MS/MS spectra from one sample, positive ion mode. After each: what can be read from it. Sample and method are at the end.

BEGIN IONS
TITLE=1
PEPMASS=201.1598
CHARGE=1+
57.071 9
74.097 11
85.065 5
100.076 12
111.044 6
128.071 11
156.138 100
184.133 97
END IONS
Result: Composition C10H21N2O2+; not identified further. Class: Fatty Acyls. Estimated probability 1.00. Eluted at 2.9 min.

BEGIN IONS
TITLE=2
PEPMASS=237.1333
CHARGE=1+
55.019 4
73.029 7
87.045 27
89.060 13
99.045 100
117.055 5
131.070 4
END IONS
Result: Likely formula C10H20O6 ([M+H]+, ion C10H21O6+). Class: Carboxylic acids and derivatives. Estimated probability 0.98. Eluted at 2.6 min.
Structure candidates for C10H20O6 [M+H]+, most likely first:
- methyl 3-[2-[2-(2-hydroxyethoxy)ethoxy]ethoxy]propanoate, COC(=O)CCOCCOCCOCCO (0.07)
- COCCOC(=O)CCOCCOCCO (in silico) (0.04)
- none of these (0.89)

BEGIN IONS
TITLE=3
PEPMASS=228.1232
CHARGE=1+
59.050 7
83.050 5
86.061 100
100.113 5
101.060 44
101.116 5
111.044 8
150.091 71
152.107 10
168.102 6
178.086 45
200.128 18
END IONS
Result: Composition C11H18NO4+; not identified further. Estimated probability 1.00. Eluted at 2.8 min.

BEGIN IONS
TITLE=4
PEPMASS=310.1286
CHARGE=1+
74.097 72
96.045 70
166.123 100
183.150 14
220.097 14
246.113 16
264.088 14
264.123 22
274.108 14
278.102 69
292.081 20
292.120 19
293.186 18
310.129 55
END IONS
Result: Likely formula C15H19NO6 ([M+H]+, ion C15H20NO6+). Estimated probability 0.87. Eluted at 2.7 min.

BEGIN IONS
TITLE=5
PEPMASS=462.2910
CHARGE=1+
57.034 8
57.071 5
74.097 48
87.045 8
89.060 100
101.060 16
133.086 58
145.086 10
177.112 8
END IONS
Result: Composition C19H44NO11+; not identified further. Class: Glycerolipids. Estimated probability 0.99. Eluted at 2.9 min.

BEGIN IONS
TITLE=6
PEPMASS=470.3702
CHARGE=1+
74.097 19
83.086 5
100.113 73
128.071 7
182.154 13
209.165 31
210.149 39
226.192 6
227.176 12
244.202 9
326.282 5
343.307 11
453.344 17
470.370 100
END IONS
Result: Likely formula C24H47N5O4 ([M+H]+, ion C24H48N5O4+). Estimated probability 0.98. Eluted at 2.5 min.

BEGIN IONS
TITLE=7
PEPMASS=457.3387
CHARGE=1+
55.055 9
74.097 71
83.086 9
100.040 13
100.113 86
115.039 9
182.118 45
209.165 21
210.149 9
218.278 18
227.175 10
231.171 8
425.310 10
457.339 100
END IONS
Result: Likely formula C23H44N4O5 ([M+H]+, ion C23H45N4O5+). Class: Carboxylic acids and derivatives. Estimated probability 0.90. Eluted at 2.9 min.
Structure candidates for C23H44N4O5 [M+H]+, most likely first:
- COC(=O)CCC(=O)NCCCCCCNC(=O)CCCCC(=O)NCCCCCCN (in silico) (0.16)
- none of these (0.84)

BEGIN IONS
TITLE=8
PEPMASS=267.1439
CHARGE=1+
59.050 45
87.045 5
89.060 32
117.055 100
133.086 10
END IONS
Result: Likely formula C11H22O7 ([M+H]+, ion C11H23O7+). Class: Carboxylic acids and derivatives. Estimated probability 0.95. Eluted at 2.6 min.
Structure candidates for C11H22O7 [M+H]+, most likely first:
- COC(=O)COCCOCCOCCOCCO (0.22)
- none of these (0.78)

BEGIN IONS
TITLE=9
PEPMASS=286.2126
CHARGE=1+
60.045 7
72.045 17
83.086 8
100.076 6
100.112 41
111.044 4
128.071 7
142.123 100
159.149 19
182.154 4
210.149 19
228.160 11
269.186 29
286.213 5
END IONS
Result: Composition C14H28N3O3+; not identified further. Estimated probability 0.98. Eluted at 2.6 min.

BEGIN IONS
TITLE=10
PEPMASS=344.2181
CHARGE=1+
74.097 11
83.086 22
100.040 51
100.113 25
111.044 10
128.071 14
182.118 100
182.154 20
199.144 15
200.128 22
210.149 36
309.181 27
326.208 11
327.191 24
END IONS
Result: Likely formula C16H29N3O5 ([M+H]+, ion C16H30N3O5+). Estimated probability 0.95. Eluted at 2.7 min.

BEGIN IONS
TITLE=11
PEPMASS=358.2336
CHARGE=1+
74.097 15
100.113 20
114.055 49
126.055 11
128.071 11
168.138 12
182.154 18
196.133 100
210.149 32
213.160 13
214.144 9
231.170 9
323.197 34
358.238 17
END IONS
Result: Likely formula C17H31N3O5 ([M+H]+, ion C17H32N3O5+). Estimated probability 0.95. Eluted at 3.0 min.

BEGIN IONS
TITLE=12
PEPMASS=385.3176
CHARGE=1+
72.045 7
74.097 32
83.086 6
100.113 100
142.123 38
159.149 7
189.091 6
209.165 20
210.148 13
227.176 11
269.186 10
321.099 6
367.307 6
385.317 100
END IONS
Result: Likely formula C20H40N4O3 ([M+H]+, ion C20H41N4O3+). Estimated probability 0.92. Eluted at 2.4 min.

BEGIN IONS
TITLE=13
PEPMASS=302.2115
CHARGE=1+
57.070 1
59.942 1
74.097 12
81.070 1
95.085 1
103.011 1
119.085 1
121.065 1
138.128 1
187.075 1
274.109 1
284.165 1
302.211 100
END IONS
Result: Composition C19H28NO2+; not identified further. Estimated probability 0.97. Eluted at 3.0 min.

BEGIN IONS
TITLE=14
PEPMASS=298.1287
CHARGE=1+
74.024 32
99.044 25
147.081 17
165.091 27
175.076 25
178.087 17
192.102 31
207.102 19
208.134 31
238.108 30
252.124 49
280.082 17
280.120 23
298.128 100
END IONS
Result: Likely formula C14H19NO6 ([M+H]+, ion C14H20NO6+). Class: Carboxylic acids and derivatives. Estimated probability 0.93. Eluted at 2.3 min.

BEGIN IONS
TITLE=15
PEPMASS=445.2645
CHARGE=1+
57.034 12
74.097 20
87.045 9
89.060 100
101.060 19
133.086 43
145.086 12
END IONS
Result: Likely formula C19H40O11 ([M+H]+, ion C19H41O11+). Class: Glycerolipids. Estimated probability 0.96. Eluted at 2.9 min.

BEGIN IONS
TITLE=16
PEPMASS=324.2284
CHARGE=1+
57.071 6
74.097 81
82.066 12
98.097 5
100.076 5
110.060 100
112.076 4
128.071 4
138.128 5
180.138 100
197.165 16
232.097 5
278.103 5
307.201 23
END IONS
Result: Composition C17H30N3O3+; not identified further. Estimated probability 0.97. Eluted at 3.0 min.

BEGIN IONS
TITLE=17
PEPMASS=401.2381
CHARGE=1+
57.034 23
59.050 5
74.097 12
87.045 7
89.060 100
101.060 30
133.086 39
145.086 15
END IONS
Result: Likely formula C17H36O10 ([M+H]+, ion C17H37O10+). Estimated probability 0.98. Eluted at 2.6 min.
Structure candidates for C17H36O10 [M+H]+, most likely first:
- OCCOCCOCCOCCOCC(O)COCCOCCOCCO (in silico) (0.08)
- OCCOCCOCCOCCOCC(CO)OCCOCCOCCO (in silico) (0.03)
- none of these (0.89)

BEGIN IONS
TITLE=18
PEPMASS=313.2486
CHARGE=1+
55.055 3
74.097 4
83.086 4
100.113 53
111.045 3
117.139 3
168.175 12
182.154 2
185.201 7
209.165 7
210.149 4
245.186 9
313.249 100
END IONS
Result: Likely formula C17H32N2O3 ([M+H]+, ion C17H33N2O3+). Class: Fatty Acyls. Estimated probability 0.86. Eluted at 2.6 min.
Structure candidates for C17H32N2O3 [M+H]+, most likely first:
- O=C(O)CCCCC(=O)NCCCCCCNC1CCCC1 (in silico) (0.17)
- none of these (0.83)

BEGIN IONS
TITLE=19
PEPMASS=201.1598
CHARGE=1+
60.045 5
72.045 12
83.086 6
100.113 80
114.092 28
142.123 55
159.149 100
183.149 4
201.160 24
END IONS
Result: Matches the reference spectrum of N,n'-diacetyl-1,6-diaminohexane. Formula C10H20N2O2, ion [M+H]+, structure CC(=O)NCCCCCCNC(C)=O. Compound class: Carboxylic acids and derivatives. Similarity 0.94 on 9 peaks. Eluted at 2.4 min.

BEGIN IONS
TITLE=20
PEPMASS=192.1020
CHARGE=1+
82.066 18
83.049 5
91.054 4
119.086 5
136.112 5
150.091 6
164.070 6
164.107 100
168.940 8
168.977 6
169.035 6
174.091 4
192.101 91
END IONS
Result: Composition C11H14NO2+; not identified further. Estimated probability 1.00. Eluted at 2.7 min.

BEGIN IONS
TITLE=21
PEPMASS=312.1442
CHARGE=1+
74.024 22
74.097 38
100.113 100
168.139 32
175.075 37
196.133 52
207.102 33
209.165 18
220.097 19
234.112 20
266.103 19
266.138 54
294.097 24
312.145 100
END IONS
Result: Likely formula C15H21NO6 ([M+H]+, ion C15H22NO6+). Estimated probability 0.91. Eluted at 2.8 min.
Structure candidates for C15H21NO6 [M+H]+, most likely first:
- Domoic acid, CC(=CC=CC(C)C(=O)O)C1CNC(C(=O)O)C1CC(=O)O (0.24)
- O=C(O)CC(C(=O)O)N(C(=O)C1CCCCC1)C(=O)C1CC1 (in silico) (0.08)
- none of these (0.68)

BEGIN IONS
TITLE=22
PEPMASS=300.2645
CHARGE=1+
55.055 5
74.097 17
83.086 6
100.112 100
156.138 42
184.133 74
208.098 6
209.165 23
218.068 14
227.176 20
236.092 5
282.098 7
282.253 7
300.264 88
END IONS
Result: Likely formula C16H33N3O2 ([M+H]+, ion C16H34N3O2+). Estimated probability 0.97. Eluted at 2.6 min.
Structure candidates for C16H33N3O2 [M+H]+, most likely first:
- CCCCNC(=O)CCCCC(=O)NCCCCCCN (in silico) (0.17)
- none of these (0.83)

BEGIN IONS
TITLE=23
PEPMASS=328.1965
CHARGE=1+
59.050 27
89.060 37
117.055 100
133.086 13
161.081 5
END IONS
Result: Likely formula C13H26O8 ([M+NH4]+, ion C13H30NO8+). Class: Carboxylic acids and derivatives. Estimated probability 0.99. Eluted at 3.0 min.
Structure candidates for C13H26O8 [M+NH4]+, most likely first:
- COC(=O)COCCOCCOCCOCCOCCO (0.23)
- none of these (0.77)

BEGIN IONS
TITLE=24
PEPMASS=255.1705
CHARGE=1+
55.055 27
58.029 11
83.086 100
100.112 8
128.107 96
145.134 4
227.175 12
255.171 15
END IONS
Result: Composition C13H23N2O3+; not identified further. Estimated probability 0.99. Eluted at 2.4 min.

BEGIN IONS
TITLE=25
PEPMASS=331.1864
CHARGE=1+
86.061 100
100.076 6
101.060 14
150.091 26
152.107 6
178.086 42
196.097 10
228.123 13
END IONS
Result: Likely formula C15H26N2O6 ([M+H]+, ion C15H27N2O6+). Class: Carboxylic acids and derivatives. Estimated probability 0.99. Eluted at 2.9 min.
Structure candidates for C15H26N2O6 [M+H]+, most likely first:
- O=C(O)CCCNC(=O)CCCCCC(=O)NCCCC(=O)O (0.10)
- none of these (0.90)

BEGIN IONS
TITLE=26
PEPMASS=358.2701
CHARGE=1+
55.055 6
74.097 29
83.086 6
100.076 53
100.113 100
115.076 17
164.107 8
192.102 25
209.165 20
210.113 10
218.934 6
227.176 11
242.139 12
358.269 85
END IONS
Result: Likely formula C18H35N3O4 ([M+H]+, ion C18H36N3O4+). Estimated probability 0.90. Eluted at 2.5 min.

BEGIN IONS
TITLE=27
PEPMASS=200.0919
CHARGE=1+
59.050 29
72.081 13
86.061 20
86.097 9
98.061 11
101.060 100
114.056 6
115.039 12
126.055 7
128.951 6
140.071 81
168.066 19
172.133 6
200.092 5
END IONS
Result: Composition C9H14NO4+; not identified further. Possibly formed in the source. Estimated probability 0.99. Eluted at 2.8 min.

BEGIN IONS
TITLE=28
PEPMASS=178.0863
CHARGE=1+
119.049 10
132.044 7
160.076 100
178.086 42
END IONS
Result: Composition C10H12NO2+; not identified further. Estimated probability 1.00. Eluted at 2.9 min.

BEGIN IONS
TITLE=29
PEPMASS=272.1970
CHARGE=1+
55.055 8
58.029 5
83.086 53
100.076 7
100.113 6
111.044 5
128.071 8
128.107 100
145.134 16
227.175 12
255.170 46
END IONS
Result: Composition C13H26N3O3+; not identified further. Class: Carboxylic acids and derivatives. Estimated probability 0.96. Eluted at 2.4 min.

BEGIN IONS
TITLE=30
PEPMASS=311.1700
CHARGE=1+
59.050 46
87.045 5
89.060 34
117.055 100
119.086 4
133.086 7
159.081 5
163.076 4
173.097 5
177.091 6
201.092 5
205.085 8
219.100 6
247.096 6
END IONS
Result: Likely formula C13H26O8 ([M+H]+, ion C13H27O8+). Estimated probability 0.93. Eluted at 3.0 min.
Structure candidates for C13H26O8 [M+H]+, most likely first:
- COC(=O)COCCOCCOCCOCCOCCO (0.15)
- none of these (0.85)

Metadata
Source given for the study: environmental samples
MS platform: Q Exactive HF
Preparation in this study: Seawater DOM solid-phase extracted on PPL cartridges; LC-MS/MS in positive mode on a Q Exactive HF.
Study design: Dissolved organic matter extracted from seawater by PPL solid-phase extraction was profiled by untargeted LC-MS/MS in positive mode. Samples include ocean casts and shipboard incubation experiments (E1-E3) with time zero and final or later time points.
Material: seawater dissolved organic matter
Setting: incubation experiment E3
Extract: PPL solid-phase extraction
Method: LC-MS/MS positive mode, Q Exactive HF
Study: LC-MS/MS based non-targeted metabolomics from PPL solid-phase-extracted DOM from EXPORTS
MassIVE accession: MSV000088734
